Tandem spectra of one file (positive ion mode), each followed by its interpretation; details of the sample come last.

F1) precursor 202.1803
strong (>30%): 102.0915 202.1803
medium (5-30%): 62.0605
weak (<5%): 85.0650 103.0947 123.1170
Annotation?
Level 2: 4-Hydroxy-1-(2-hydroxyethyl)-2,2,6,6-tetramethylpiperidine | C11H23NO2 | [M+H]+ | C1C(O)CC(C)(C)N(CCO)C1(C)C. RT 17 s.
Peak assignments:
  62.0605: C2H8NO+ loss of C9H16O
  85.0650: C5H9O+ loss of C6H15NO
  102.0915: C5H12NO+ loss of C6H12O
  123.1170: C9H15+ loss of C2H9NO2
  202.1803: C11H24NO2+ precursor

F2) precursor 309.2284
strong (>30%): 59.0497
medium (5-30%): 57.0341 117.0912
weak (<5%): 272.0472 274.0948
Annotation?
C15H33O6+; most likely C15H32O6 as [M+H]+. No structure assigned. Likely class: Organooxygen compounds. RT 175 s.
Peak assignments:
  57.0341: C3H5O+
  59.0497: C3H7O+
  117.0912: C6H13O2+ loss of C9H20O4
Candidates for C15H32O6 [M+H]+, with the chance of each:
  PPG (5), CC(O)COC(C)COC(C)COC(C)COC(C)CO: 28%
  CC(O)COCC(C)OC(C)COCC(C)OC(C)CO: 8%
  CC(O)COC(C)COCC(C)OCC(C)OCC(C)O: 4%
  OCCCOCCCOCCCOCCCOCCCO: 3%
  not listed: 57%

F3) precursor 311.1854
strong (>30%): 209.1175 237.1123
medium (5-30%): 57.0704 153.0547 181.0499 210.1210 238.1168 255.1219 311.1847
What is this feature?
Ion formula probably C17H27O5+. RT 273 s.
Peak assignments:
  57.0704: C4H9+
  153.0547: C8H9O3+ loss of C9H18O2
  181.0499: C9H9O4+ loss of C8H18O
  209.1175: C12H17O3+ loss of C5H10O2
  237.1123: C13H17O4+ loss of C4H10O
  255.1219: C13H19O5+ loss of C4H8
  311.1847: C17H27O5+ precursor

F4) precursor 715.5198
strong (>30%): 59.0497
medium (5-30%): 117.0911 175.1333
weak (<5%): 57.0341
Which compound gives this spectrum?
[M+H]+ of C36H74O13: PPG (12), CC(O)COC(C)COC(C)COC(C)COC(C)COC(C)COC(C)COC(C)COC(C)COC(C)COC(C)COC(C)CO. Likely class: Organooxygen compounds. RT 299 s.
Peak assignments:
  57.0341: C3H5O+
  59.0497: C3H7O+
  117.0911: C6H13O2+
  175.1333: C9H19O3+
Candidates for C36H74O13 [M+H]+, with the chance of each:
  PPG (12), CC(O)COC(C)COC(C)COC(C)COC(C)COC(C)COC(C)COC(C)COC(C)COC(C)COC(C)COC(C)CO: 96%
  not listed: 4%

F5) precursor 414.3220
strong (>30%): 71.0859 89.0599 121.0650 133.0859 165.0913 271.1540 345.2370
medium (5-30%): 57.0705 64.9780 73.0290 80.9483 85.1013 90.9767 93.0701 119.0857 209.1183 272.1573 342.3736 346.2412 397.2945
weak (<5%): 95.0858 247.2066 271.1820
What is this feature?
Composition C23H44NO5+; not identified further. RT 325 s.
Peak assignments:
  57.0705: C4H9+
  71.0859: C5H11+
  73.0290: C3H5O2+
  85.1013: C6H13+
  93.0701: C7H9+
  95.0858: C7H11+
  119.0857: C9H11+
  121.0650: C8H9O+
  165.0913: C10H13O2+
  209.1183: C12H17O3+
  271.1540: C14H23O5+ loss of C9H21N
  397.2945: C23H41O5+ loss of NH3

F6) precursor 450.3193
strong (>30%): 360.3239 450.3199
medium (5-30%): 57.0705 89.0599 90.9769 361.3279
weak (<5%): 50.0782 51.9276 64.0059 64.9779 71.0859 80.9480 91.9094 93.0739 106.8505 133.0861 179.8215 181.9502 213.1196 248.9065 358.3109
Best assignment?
Composition C24H45NNaO5+; not identified further. This ion alone may not settle the call. RT 332 s.
Peak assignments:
  57.0705: C4H9+
  71.0859: C5H11+
  360.3239: C22H43NNaO+ loss of C2H2O4
  450.3199: C24H45NNaO5+ precursor

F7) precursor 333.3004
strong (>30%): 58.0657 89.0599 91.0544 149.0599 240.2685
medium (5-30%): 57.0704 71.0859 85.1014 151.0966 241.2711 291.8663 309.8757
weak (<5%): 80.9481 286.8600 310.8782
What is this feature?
C19H41O4+; most likely C19H40O4 as [M+H]+. No structure assigned. Likely class: Organooxygen compounds. RT 338 s.
Peak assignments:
  57.0704: C4H9+
  71.0859: C5H11+
  85.1014: C6H13+
  91.0544: C7H7+
  151.0966: C6H15O4+ loss of C13H26
Candidates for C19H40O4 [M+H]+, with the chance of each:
  2-[2-(2-tridecoxyethoxy)ethoxy]ethanol, CCCCCCCCCCCCCOCCOCCOCCO: 50%
  2-[2-[2-(11-methyldodecoxy)ethoxy]ethoxy]ethanol, CC(C)CCCCCCCCCCOCCOCCOCCO: 5%
  not listed: 45%

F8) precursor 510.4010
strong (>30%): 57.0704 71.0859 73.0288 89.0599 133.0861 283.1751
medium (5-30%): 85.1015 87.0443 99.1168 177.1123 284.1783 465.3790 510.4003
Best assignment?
C26H56NO8+; most likely C26H52O8 as [M+NH4]+. No structure assigned. Likely class: Carboxylic acids and derivatives. RT 340 s.
Peak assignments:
  57.0704: C4H9+
  71.0859: C5H11+
  73.0288: C3H5O2+
  85.1015: C6H13+
  87.0443: C4H7O2+
  89.0599: C4H9O2+
  99.1168: C7H15+
  133.0861: C6H13O3+
  177.1123: C8H17O4+
  283.1751: C12H27O7+
  465.3790: C25H53O7+ loss of CH3NO
  510.4003: C26H56NO8+ precursor
Candidates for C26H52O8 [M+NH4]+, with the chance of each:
  CCCCCCCCCCCCCOCCOCCOCCOCCOCCOCCOC=O (in silico): 5%
  CCCCCCCCCCCCCC(=O)OCCOCCOCCOCCOCCOCCO: 5%
  not listed: 90%

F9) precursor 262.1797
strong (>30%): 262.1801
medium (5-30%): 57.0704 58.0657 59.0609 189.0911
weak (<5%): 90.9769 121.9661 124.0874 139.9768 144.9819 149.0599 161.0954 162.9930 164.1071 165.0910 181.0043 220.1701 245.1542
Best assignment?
Composition C16H24NO2+; not identified further. RT 461 s.
Peak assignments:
  57.0704: C4H9+
  58.0657: C3H8N+
  149.0599: C9H9O2+ loss of C7H15N
  161.0954: C11H13O+ loss of C5H11NO
  164.1071: C10H14NO+ loss of C6H10O
  165.0910: C10H13O2+ loss of C6H11N
  189.0911: C12H13O2+ loss of C4H11N
  220.1701: C14H22NO+ loss of C2H2O
  245.1542: C16H21O2+ loss of NH3
  262.1801: C16H24NO2+ precursor

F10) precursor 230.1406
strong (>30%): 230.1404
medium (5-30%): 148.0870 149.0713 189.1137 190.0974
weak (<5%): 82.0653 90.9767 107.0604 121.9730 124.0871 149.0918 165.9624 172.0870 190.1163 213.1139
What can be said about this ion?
Composition C12H16N5+; not identified further. RT 463 s.
Peak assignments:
  82.0653: C5H8N+ loss of C7H8N4
  107.0604: C6H7N2+ loss of C6H9N3
  124.0871: C6H10N3+ loss of C6H6N2
  148.0870: C8H10N3+ loss of C4H6N2
  172.0870: C10H10N3+ loss of C2H6N2
  189.1137: C10H13N4+ loss of C2H3N
  213.1139: C12H13N4+ loss of NH3
  230.1404: C12H16N5+ precursor

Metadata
Mass spectrometer: Q Exactive
Run type: blank
Title: ONR RatStudy
